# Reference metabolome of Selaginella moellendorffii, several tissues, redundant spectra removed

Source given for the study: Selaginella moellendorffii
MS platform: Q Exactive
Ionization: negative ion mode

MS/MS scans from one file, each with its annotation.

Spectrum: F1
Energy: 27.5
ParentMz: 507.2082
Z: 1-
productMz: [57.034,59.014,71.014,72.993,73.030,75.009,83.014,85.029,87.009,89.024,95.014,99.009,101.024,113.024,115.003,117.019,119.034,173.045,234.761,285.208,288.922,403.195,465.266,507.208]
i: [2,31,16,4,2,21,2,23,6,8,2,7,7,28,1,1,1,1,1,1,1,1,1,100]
label: ["C3H5O-","C2H3O2-","C3H3O2-","C2HO3-","C3H5O2-","C2H3O3-","C4H3O2-","C4H5O2-","C3H3O3-","C3H5O3-","C5H3O2-","C4H3O3-","C4H5O3-","C5H5O3-","C4H3O4-",null,null,null,null,null,null,null,null,"precursor"]
Annotation: Ion formula C22H35O13-; adduct and structure open. (p = 0.93)

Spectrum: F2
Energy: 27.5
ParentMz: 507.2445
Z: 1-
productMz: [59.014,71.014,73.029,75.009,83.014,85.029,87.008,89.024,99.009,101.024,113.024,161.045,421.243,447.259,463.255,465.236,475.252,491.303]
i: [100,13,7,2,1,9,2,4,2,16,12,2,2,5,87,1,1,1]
label: ["C2H3O2-","C3H3O2-","C3H5O2-",null,null,"C4H5O2-",null,null,null,"C4H5O3-","C5H5O3-",null,null,null,"C22H39O10- (CO2 lost)",null,null,null]
Annotation: Ion formula C23H39O12-; adduct and structure open. (p = 0.99)

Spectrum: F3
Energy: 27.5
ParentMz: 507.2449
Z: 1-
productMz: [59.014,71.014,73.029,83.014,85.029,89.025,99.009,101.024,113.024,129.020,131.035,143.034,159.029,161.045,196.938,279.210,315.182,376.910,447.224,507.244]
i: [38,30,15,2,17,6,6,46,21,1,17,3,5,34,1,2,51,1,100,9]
label: ["C2H3O2-","C3H3O2-","C3H5O2-",null,"C4H5O2-","C3H5O3-","C4H3O3-","C4H5O3-","C5H5O3-",null,"C5H7O4-",null,"C6H7O5-","C6H9O5-",null,null,"C16H27O6-",null,"C21H35O10- (C2H4O2 lost)","precursor"]
Annotation: Ion C23H39O12-, likely [M+CH3COO]- of C21H36O10; structure open. Class: Prenol lipids. (p = 0.94)

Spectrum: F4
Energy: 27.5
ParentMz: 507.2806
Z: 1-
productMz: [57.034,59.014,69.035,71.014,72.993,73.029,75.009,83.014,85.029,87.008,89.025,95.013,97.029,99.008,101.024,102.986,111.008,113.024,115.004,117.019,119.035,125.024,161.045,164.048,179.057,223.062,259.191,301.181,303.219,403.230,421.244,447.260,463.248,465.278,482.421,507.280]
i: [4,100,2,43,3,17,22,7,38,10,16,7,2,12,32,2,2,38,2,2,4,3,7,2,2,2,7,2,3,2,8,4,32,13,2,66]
label: [null,"C2H3O2-",null,"C3H3O2-",null,"C3H5O2-","C2H3O3-","C4H3O2-","C4H5O2-","C3H3O3-","C3H5O3-","C5H3O2-",null,"C4H3O3-","C4H5O3-",null,null,"C5H5O3-",null,null,null,null,"C6H9O5-",null,null,null,"C14H27O4-",null,null,null,"C20H37O9- (C4H6O2 lost)","C22H39O9- (C2H4O2 lost)",null,null,null,"precursor"]
Annotation: Ion C24H43O11-, likely [M-H]- of C24H44O11; structure open. (p = 0.96)

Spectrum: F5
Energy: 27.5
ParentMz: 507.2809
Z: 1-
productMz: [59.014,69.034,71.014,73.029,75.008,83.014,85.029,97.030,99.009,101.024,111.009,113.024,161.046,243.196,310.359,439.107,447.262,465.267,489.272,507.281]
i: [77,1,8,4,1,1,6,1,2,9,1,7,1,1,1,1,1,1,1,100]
label: ["C2H3O2-",null,"C3H3O2-","C3H5O2-",null,null,"C4H5O2-",null,null,"C4H5O3-",null,"C5H5O3-",null,null,null,null,null,null,null,"precursor"]
Annotation: Ion C24H43O11-, likely [M-H]- of C24H44O11; structure open. (p = 0.92)

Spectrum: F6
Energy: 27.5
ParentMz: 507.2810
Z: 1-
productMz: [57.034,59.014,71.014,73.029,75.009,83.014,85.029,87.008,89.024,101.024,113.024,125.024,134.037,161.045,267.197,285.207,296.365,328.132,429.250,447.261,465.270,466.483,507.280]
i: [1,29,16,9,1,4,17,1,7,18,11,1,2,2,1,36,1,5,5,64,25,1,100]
label: [null,"C2H3O2-","C3H3O2-","C3H5O2-",null,"C4H3O2-","C4H5O2-",null,"C3H5O3-","C4H5O3-","C5H5O3-",null,null,"C6H9O5-",null,"C16H29O4-",null,null,null,"C22H39O9- (C2H4O2 lost)",null,null,"precursor"]
Annotation: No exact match. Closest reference: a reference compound, CC(O)C=CC1C(C)C(OC2OC(CO)C(O)C(O)C2O)C(O)CC1(C)C ([M+CH3COO]- 449.2392), shifted by +58.0419 (+C3H6O). That gives C22H40O9 ([M+CH3COO]-). Treat the relationship as a lead only.

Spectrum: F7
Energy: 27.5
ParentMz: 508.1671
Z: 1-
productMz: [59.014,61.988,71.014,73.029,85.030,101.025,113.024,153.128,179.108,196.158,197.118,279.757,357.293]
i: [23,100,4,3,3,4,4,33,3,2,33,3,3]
label: ["C2H3O2-",null,"C3H3O2-",null,null,"C4H5O3-","C5H5O3-","C10H17O-",null,null,"C11H17O3-",null,null]
Annotation: Formula only (level 4): ion C20H30NO14-; adduct uncertain.

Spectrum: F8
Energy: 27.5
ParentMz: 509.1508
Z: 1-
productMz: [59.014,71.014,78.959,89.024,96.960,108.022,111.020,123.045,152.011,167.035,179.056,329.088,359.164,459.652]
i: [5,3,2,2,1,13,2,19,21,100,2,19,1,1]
label: ["C2H3O2-",null,null,null,null,"C6H4O2-•",null,"C7H7O2-","C7H4O4-•","C8H7O4-",null,"C14H17O9-",null,null]
Annotation: Best ion formula, uncertain: C20H29O15-. (p = 0.78)
